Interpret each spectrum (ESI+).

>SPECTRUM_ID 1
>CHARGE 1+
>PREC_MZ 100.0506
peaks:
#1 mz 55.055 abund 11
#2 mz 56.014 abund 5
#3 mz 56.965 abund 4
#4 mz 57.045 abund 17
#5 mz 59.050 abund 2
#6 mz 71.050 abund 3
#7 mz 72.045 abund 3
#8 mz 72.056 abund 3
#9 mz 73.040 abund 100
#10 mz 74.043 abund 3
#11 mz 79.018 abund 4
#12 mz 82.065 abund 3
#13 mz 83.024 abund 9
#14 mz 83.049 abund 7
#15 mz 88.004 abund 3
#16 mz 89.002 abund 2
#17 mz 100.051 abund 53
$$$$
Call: C3H6N3O+; most likely C3H5N3O as [M+H]+. No structure assigned. Confidence 0.98. It comes off at 0.1 min.
Candidates for C3H5N3O [M+H]+, with the chance of each: cyanomethylurea, N#CCNC(N)=O: 0.13; 5-amino-1H-imidazol-4-ol, Nc1[nH]cnc1O: 0.07; N=C1OC(=N)C1N (in silico): 0.06; 4-amino-1,3-dihydroimidazol-2-one, Nc1c[nH]c(=O)[nH]1: 0.05; 2,5-dihydro-1H-1,3,5-triazin-6-one, O=C1NC=NCN1: 0.05; something else: 0.64
Annotated peaks: 100.051 = C3H6N3O+ (precursor); 83.024 = C3H3N2O+ (NH3 lost); 73.040 = C2H5N2O+ (HCN lost); 57.045 = C2H5N2+ (HNCO lost); 56.014 = C2H2NO+ (CH4N2 lost)

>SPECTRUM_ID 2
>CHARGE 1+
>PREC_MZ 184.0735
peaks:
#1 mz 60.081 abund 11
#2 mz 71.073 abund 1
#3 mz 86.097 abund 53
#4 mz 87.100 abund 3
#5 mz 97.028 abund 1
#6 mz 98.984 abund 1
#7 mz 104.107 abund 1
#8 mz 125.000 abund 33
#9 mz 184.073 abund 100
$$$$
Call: C5H15NO4P, seen as [M]+. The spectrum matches Phosphocholine, C[N+](C)(C)CCOP(=O)(O)O (MSI level 2). No standard was run, so an isomer is possible. Class: Organic nitrogen compounds > Organonitrogen compounds. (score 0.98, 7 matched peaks). It comes off at 0.3 min.
Annotated peaks: 184.073 = C5H15NO4P+ (precursor); 125.000 = C2H6O4P+ (C3H9N lost); 104.107 = C5H14NO+ choline; 98.984 = H4O4P+ (C5H11N lost); 86.097 = C5H12N+ (H3PO4 lost); 60.081 = C3H10N+ protonated trimethylamine

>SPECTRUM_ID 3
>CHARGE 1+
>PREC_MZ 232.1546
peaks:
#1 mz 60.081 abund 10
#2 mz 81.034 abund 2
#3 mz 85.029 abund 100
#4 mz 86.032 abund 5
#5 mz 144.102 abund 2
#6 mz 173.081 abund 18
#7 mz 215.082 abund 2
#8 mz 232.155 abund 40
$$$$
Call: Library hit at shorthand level: CAR 4:0 | C11H21NO4 | [M+H]+. Belongs to acylcarnitine. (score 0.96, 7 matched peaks). It comes off at 0.4 min.
Annotated peaks: 232.155 = C11H22NO4+ (precursor); 173.081 = C8H13O4+ (C3H9N lost); 144.102 = C7H14NO2+ (C4H8O2 lost); 85.029 = C4H5O2+ (C7H17NO2 lost); 60.081 = C3H10N+ (C8H12O4 lost)

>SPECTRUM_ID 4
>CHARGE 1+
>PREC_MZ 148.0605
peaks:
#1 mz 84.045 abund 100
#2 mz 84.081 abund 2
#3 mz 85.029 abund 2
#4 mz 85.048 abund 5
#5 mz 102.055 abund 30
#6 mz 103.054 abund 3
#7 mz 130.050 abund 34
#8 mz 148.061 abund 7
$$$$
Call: [M+H]+ of glutamic acid (C5H9NO4); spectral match. C(CC(=O)O)C(N)C(=O)O A positional isomer or stereoisomer could give the same spectrum. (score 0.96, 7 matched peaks). It comes off at 0.5 min.
Annotated peaks: 148.061 = C5H10NO4+ (precursor); 130.050 = C5H8NO3+ (H2O lost); 102.055 = C4H8NO2+ (CH2O2 lost); 85.029 = C4H5O2+ (CH5NO2 lost); 84.045 = C4H6NO+ (CH2O2 + H2O lost)

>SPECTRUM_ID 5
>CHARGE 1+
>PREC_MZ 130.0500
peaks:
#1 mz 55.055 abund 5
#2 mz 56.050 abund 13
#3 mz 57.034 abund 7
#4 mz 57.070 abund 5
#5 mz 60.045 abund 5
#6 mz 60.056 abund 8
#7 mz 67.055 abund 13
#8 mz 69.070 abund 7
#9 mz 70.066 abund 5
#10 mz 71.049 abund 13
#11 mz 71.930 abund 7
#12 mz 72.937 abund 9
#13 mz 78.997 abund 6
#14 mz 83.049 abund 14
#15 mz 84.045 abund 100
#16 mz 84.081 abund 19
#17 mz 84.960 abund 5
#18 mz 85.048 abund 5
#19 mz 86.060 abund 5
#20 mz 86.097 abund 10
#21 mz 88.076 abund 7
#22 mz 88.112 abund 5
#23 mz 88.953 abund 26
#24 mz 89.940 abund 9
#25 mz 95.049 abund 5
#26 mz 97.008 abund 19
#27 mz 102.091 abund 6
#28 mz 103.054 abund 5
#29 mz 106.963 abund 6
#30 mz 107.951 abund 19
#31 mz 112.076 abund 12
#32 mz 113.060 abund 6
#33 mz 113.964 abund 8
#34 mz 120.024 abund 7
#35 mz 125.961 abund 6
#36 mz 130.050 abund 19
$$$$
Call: Composition C5H8NO3+; not identified further. Confidence 1.00. It comes off at 0.5 min.
Annotated peaks: 130.050 = C5H8NO3+ (precursor); 86.060 = C4H8NO+ (CO2 lost); 84.045 = C4H6NO+ (CH2O2 lost); 71.049 = C4H7O+ (CHNO2 lost); 60.045 = C2H6NO+ (C3H2O2 lost); 57.034 = C3H5O+ (C2H3NO2 lost); 56.050 = C3H6N+ (C2H2O3 lost); 55.055 = C4H7+ (CHNO3 lost)

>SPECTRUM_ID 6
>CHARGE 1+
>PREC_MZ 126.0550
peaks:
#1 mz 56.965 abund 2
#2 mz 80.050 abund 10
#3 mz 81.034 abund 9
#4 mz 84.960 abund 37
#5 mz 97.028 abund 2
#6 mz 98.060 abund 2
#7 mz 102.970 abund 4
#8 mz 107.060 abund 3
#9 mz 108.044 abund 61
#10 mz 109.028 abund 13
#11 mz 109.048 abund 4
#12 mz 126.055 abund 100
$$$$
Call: Composition C6H8NO2+; not identified further. Likely class: Phenols. May be an in-source fragment. Confidence 1.00. It comes off at 0.5 min.
Annotated peaks: 126.055 = C6H8NO2+ (precursor); 109.028 = C6H5O2+ (NH3 lost); 108.044 = C6H6NO+ (H2O lost); 81.034 = C5H5O+ (CH3NO lost); 80.050 = C5H6N+ (CH2O2 lost)

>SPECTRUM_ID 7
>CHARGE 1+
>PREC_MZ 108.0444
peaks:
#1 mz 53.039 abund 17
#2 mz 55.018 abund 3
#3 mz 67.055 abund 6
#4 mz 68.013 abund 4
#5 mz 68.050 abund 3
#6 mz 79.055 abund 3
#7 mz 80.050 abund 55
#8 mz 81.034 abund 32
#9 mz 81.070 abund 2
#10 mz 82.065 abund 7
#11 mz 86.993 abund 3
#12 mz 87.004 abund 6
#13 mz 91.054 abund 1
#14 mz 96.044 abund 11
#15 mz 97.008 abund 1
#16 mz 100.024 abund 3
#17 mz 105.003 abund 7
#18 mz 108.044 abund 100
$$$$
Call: Composition C6H6NO+; not identified further. Confidence 0.99. It comes off at 0.5 min.
Candidates, with the chance of each: 3-amino-4-hydroxycyclohexa-2,5-dien-1-one, NC1=CC(=O)C=CC1O as [M+H-H2O]+: 0.18; Pyridine-3-carbaldehyde, O=Cc1cccnc1 as [M+H]+: 0.05; something else: 0.77
Annotated peaks: 108.044 = C6H6NO+ (precursor); 81.034 = C5H5O+ (HCN lost); 80.050 = C5H6N+ (CO lost); 68.013 = C3H2NO+ (C3H4 lost); 55.018 = C3H3O+ (C3H3N lost); 53.039 = C4H5+ (C2HNO lost)

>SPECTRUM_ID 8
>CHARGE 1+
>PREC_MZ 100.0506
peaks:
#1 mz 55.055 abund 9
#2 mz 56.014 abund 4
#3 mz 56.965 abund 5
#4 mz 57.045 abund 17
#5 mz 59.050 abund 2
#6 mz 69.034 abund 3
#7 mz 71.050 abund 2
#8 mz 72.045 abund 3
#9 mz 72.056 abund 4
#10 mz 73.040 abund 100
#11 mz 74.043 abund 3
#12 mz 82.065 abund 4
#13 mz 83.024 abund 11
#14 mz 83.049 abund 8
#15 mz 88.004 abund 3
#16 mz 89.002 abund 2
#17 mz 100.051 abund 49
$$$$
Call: C3H6N3O+; most likely C3H5N3O as [M+H]+. No structure assigned. Confidence 0.98. It comes off at 0.6 min.
Candidates for C3H5N3O [M+H]+, with the chance of each: cyanomethylurea, N#CCNC(N)=O: 0.13; 5-amino-1H-imidazol-4-ol, Nc1[nH]cnc1O: 0.07; N=C1OC(=N)C1N (in silico): 0.06; 4-amino-1,3-dihydroimidazol-2-one, Nc1c[nH]c(=O)[nH]1: 0.05; 2,5-dihydro-1H-1,3,5-triazin-6-one, O=C1NC=NCN1: 0.05; something else: 0.64
Annotated peaks: 100.051 = C3H6N3O+ (precursor); 83.024 = C3H3N2O+ (NH3 lost); 73.040 = C2H5N2O+ (HCN lost); 57.045 = C2H5N2+ (HNCO lost)

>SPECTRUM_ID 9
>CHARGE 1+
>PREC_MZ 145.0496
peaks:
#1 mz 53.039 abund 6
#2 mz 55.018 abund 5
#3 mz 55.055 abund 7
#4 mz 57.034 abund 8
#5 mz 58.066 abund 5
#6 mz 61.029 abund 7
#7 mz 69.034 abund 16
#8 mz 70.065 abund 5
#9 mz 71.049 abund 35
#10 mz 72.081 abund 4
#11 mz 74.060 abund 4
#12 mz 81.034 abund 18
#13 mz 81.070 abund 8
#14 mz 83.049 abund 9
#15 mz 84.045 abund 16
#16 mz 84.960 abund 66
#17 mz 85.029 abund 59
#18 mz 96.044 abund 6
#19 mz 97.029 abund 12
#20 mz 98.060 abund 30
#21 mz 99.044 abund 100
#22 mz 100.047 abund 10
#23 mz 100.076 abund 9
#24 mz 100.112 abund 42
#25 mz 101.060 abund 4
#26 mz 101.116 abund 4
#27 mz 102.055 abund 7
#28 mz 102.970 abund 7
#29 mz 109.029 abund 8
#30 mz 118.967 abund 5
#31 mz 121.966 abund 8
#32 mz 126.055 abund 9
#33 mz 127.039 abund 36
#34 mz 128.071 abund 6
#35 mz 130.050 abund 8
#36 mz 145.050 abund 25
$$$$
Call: Composition C6H9O4+; not identified further. Confidence 1.00. It comes off at 0.6 min.
Annotated peaks: 145.050 = C6H9O4+ (precursor); 127.039 = C6H7O3+ (H2O lost); 109.029 = C6H5O2+ (2 H2O lost); 101.060 = C5H9O2+ (CO2 lost); 99.044 = C5H7O2+ (CH2O2 lost); 97.029 = C5H5O2+ (CH4O2 lost); 85.029 = C4H5O2+ (C2H4O2 lost); 83.049 = C5H7O+ (CH2O3 lost); 81.034 = C5H5O+ (CH2O2 + H2O lost); 71.049 = C4H7O+ (C2H2O3 lost); 69.034 = C4H5O+ (C2H4O3 lost); 61.029 = C2H5O2+ (C4H4O2 lost); 57.034 = C3H5O+ (C3H4O3 lost); 55.055 = C4H7+ (C2H2O4 lost); 55.018 = C3H3O+ (C3H6O3 lost); 53.039 = C4H5+ (C2H4O4 lost)

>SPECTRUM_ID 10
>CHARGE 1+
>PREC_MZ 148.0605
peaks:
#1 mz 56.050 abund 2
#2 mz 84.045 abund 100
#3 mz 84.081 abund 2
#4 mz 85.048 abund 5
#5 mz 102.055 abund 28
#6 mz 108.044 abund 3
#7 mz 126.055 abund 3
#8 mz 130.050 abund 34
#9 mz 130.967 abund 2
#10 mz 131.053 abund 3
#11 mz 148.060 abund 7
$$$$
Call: Neutral formula C5H9NO4 ([M+H]+); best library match glutamic acid, SMILES NC(CCC(=O)O)C(=O)O. Belongs to Organic acids and derivatives > Carboxylic acids and derivatives. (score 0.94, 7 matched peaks). It comes off at 0.6 min.
Annotated peaks: 148.060 = C5H10NO4+ (precursor); 130.050 = C5H8NO3+ (H2O lost); 102.055 = C4H8NO2+ (CH2O2 lost); 84.045 = C4H6NO+ (CH2O2 + H2O lost); 56.050 = C3H6N+ (C2H4O4 lost)

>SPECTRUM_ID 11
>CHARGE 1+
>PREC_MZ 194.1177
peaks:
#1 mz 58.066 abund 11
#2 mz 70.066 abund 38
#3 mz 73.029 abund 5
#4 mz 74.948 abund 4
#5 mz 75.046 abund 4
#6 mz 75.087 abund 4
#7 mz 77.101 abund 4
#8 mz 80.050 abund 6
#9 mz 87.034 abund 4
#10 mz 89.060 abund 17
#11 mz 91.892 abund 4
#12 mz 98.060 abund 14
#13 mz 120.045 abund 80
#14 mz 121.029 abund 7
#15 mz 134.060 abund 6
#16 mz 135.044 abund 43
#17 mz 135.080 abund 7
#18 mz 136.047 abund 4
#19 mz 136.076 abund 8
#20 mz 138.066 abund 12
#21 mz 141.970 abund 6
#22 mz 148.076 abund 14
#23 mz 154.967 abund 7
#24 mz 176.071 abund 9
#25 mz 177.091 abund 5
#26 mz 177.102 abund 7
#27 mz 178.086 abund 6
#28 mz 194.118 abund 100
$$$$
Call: Composition C11H16NO2+; not identified further. Confidence 1.00. It comes off at 0.6 min.
Candidates for C11H15NO2 [M+H]+, with the chance of each: Butyl anthranilate, CCCCOC(=O)c1ccccc1N: 0.36; Isobutyl anthranilate, CC(C)COC(=O)c1ccccc1N: 0.08; something else: 0.56
Annotated peaks: 194.118 = C11H16NO2+ (precursor); 178.086 = C10H12NO2+ (CH4 lost); 177.091 = C11H13O2+ (NH3 lost); 148.076 = C9H10NO+ (C2H6O lost); 136.076 = C8H10NO+ (C3H6O lost); 135.080 = C9H11O+ (C2H5NO lost); 135.044 = C8H7O2+ (C3H9N lost); 134.060 = C8H8NO+ (C3H8O lost); 121.029 = C7H5O2+ (C4H11N lost); 120.045 = C7H6NO+ (C4H10O lost); 98.060 = C5H8NO+ (C6H8O lost); 80.050 = C5H6N+ (C6H10O2 lost); 73.029 = C3H5O2+ (C8H11N lost); 70.066 = C4H8N+ (C7H8O2 lost); 58.066 = C3H8N+ (C8H8O2 lost)

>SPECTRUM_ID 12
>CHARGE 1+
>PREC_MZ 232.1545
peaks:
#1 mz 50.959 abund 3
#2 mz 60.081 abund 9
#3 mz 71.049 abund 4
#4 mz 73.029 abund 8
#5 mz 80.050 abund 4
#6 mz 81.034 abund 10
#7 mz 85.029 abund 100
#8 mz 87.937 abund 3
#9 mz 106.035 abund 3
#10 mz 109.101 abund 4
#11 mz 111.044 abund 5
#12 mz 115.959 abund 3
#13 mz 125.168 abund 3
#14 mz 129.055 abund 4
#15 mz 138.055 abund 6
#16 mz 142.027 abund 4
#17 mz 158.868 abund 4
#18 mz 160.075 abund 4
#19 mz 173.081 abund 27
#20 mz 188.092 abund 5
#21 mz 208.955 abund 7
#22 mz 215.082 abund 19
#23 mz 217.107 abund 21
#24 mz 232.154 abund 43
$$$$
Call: Lipid: CAR 4:0 (C11H21NO4, [M+H]+). It comes off at 0.7 min.
Annotated peaks: 232.154 = C11H22NO4+ (precursor); 188.092 = C8H14NO4+ (C3H8 lost); 173.081 = C8H13O4+ (C3H9N lost); 111.044 = C6H7O2+ (C5H15NO2 lost); 109.101 = C8H13+ (C3H9NO4 lost); 85.029 = C4H5O2+ (C7H17NO2 lost); 81.034 = C5H5O+ (C6H17NO3 lost); 73.029 = C3H5O2+ (C8H17NO2 lost); 60.081 = C3H10N+ (C8H12O4 lost)

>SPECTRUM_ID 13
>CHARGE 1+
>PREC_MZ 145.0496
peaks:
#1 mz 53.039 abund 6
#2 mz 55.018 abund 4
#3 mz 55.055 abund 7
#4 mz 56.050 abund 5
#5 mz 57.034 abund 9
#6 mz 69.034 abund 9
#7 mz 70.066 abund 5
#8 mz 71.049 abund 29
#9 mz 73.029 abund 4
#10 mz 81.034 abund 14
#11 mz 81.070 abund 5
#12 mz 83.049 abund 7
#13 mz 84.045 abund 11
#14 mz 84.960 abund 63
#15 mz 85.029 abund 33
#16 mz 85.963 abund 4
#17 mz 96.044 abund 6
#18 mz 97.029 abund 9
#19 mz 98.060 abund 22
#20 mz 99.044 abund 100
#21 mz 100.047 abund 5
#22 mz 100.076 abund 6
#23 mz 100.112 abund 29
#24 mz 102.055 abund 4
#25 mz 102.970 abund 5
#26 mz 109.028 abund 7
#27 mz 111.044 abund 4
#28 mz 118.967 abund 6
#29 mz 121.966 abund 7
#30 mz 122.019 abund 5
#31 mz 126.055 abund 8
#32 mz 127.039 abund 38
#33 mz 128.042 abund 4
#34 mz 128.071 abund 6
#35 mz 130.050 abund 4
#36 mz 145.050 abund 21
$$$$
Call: Composition C6H9O4+; not identified further. Confidence 1.00. It comes off at 0.8 min.
Annotated peaks: 145.050 = C6H9O4+ (precursor); 127.039 = C6H7O3+ (H2O lost); 109.028 = C6H5O2+ (2 H2O lost); 99.044 = C5H7O2+ (CH2O2 lost); 97.029 = C5H5O2+ (CH4O2 lost); 85.029 = C4H5O2+ (C2H4O2 lost); 83.049 = C5H7O+ (CH2O3 lost); 81.034 = C5H5O+ (CH2O2 + H2O lost); 73.029 = C3H5O2+ (C3H4O2 lost); 71.049 = C4H7O+ (C2H2O3 lost); 69.034 = C4H5O+ (C2H4O3 lost); 57.034 = C3H5O+ (C3H4O3 lost); 55.055 = C4H7+ (C2H2O4 lost); 53.039 = C4H5+ (C2H4O4 lost)

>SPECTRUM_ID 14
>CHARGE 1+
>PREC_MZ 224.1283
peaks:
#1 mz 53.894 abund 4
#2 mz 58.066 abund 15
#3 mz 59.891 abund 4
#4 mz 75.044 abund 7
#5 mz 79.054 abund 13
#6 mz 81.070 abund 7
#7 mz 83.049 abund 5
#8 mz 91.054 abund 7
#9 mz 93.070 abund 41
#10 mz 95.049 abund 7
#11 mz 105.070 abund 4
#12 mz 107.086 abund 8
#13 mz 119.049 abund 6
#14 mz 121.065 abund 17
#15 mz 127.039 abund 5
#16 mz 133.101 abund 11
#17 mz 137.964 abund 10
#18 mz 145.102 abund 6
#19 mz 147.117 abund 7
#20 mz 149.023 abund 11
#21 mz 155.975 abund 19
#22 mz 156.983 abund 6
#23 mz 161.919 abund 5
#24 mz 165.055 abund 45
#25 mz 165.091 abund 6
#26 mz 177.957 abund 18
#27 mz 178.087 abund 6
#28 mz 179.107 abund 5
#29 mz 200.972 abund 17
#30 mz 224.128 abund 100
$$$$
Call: Composition C12H18NO3+; not identified further. Confidence 1.00. It comes off at 0.8 min.
Annotated peaks: 224.128 = C12H18NO3+ (precursor); 179.107 = C11H15O2+ (CH3NO lost); 178.087 = C10H12NO2+ (C2H6O lost); 165.091 = C10H13O2+ (C2H5NO lost); 165.055 = C9H9O3+ (C3H9N lost); 147.117 = C11H15+ (CH3NO3 lost); 145.102 = C11H13+ (CH5NO3 lost); 133.101 = C10H13+ (C2H5NO3 lost); 127.039 = C6H7O3+ (C6H11N lost); 121.065 = C8H9O+ (C4H9NO2 lost); 119.049 = C8H7O+ (C4H11NO2 lost); 107.086 = C8H11+ (C4H7NO3 lost); 105.070 = C8H9+ (C4H9NO3 lost); 95.049 = C6H7O+ (C6H11NO2 lost); 93.070 = C7H9+ (C5H9NO3 lost); 91.054 = C7H7+ (C5H11NO3 lost); 83.049 = C5H7O+ (C7H11NO2 lost); 81.070 = C6H9+ (C6H9NO3 lost); 79.054 = C6H7+ (C6H11NO3 lost); 75.044 = C3H7O2+ (C9H11NO lost); 58.066 = C3H8N+ (C9H10O3 lost)

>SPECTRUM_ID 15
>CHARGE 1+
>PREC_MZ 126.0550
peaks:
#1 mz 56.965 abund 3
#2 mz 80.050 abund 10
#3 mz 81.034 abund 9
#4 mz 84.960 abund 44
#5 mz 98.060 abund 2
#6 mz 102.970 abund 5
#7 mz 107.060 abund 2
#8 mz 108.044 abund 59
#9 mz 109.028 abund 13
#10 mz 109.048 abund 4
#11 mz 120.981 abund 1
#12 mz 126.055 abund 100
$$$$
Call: C6H8NO2+; most likely C6H7NO2 as [M+H]+. No structure assigned. Confidence 0.96. It comes off at 0.9 min.
Candidates for C6H7NO2 [M+H]+, with the chance of each: 4-aminobenzene-1,3-diol, Nc1ccc(O)cc1O: 0.06; 4-Aminocatechol, Nc1ccc(O)c(O)c1: 0.06; 3-aminobenzene-1,2-diol, Nc1cccc(O)c1O: 0.06; 2-aminobenzene-1,3-diol, Nc1c(O)cccc1O: 0.05; aminohydroquinone, Nc1cc(O)ccc1O: 0.04; something else: 0.73
Annotated peaks: 126.055 = C6H8NO2+ (precursor); 109.028 = C6H5O2+ (NH3 lost); 108.044 = C6H6NO+ (H2O lost); 81.034 = C5H5O+ (CH3NO lost); 80.050 = C5H6N+ (CH2O2 lost)

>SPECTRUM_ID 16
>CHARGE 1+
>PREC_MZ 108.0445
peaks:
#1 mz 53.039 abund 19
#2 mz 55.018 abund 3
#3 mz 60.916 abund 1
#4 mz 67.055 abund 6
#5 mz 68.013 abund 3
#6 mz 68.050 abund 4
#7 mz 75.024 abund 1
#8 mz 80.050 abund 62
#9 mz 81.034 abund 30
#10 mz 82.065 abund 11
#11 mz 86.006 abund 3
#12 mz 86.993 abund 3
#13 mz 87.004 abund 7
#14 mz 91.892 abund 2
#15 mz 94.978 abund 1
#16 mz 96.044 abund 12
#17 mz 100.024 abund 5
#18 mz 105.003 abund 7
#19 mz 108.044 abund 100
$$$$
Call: Composition C6H6NO+; not identified further. Confidence 0.99. It comes off at 0.9 min.
Candidates, with the chance of each: 3-amino-4-hydroxycyclohexa-2,5-dien-1-one, NC1=CC(=O)C=CC1O as [M+H-H2O]+: 0.18; Pyridine-3-carbaldehyde, O=Cc1cccnc1 as [M+H]+: 0.05; something else: 0.77
Annotated peaks: 108.044 = C6H6NO+ (precursor); 81.034 = C5H5O+ (HCN lost); 80.050 = C5H6N+ (CO lost); 68.013 = C3H2NO+ (C3H4 lost); 55.018 = C3H3O+ (C3H3N lost); 53.039 = C4H5+ (C2HNO lost)

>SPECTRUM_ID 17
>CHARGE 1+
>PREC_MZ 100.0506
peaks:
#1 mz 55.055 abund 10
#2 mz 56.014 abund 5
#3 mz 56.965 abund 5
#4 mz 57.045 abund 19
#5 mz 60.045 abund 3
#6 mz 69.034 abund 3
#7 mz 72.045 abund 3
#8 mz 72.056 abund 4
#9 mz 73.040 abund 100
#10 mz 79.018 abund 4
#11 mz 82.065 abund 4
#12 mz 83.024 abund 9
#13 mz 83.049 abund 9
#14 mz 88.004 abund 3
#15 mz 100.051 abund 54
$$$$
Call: C3H6N3O+; most likely C3H5N3O as [M+H]+. No structure assigned. Confidence 0.98. It comes off at 0.9 min.
Candidates for C3H5N3O [M+H]+, with the chance of each: cyanomethylurea, N#CCNC(N)=O: 0.13; 5-amino-1H-imidazol-4-ol, Nc1[nH]cnc1O: 0.07; N=C1OC(=N)C1N (in silico): 0.06; 4-amino-1,3-dihydroimidazol-2-one, Nc1c[nH]c(=O)[nH]1: 0.05; 2,5-dihydro-1H-1,3,5-triazin-6-one, O=C1NC=NCN1: 0.05; something else: 0.64
Annotated peaks: 100.051 = C3H6N3O+ (precursor); 83.024 = C3H3N2O+ (NH3 lost); 73.040 = C2H5N2O+ (HCN lost); 57.045 = C2H5N2+ (HNCO lost); 56.014 = C2H2NO+ (CH4N2 lost)

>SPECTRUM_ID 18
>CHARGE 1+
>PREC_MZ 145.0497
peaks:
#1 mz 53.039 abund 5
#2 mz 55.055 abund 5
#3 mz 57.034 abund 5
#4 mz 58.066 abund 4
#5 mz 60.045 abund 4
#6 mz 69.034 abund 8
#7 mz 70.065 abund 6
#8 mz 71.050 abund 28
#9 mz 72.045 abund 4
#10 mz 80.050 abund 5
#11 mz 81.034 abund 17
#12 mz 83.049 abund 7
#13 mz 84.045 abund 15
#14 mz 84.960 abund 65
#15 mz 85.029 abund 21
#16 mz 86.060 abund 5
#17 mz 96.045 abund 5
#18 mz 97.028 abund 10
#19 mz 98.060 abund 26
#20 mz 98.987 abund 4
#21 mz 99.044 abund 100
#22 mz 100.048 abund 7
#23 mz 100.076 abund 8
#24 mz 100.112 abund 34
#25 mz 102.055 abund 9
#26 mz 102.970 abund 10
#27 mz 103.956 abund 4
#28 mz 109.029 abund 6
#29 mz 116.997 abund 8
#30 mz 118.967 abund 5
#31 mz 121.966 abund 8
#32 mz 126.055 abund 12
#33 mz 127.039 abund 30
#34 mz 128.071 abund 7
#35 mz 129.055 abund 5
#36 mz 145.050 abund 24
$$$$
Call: Composition C6H9O4+; not identified further. Confidence 1.00. It comes off at 1.0 min.
Annotated peaks: 145.050 = C6H9O4+ (precursor); 127.039 = C6H7O3+ (H2O lost); 109.029 = C6H5O2+ (2 H2O lost); 99.044 = C5H7O2+ (CH2O2 lost); 97.028 = C5H5O2+ (CH4O2 lost); 85.029 = C4H5O2+ (C2H4O2 lost); 83.049 = C5H7O+ (CH2O3 lost); 81.034 = C5H5O+ (CH2O2 + H2O lost); 71.050 = C4H7O+ (C2H2O3 lost); 69.034 = C4H5O+ (C2H4O3 lost); 57.034 = C3H5O+ (C3H4O3 lost); 55.055 = C4H7+ (C2H2O4 lost); 53.039 = C4H5+ (C2H4O4 lost)

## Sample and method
Sample origin: Homo sapiens
Acquired on: Q Exactive
Material: human milk
Tags: Human milk, Breastmilk
MassIVE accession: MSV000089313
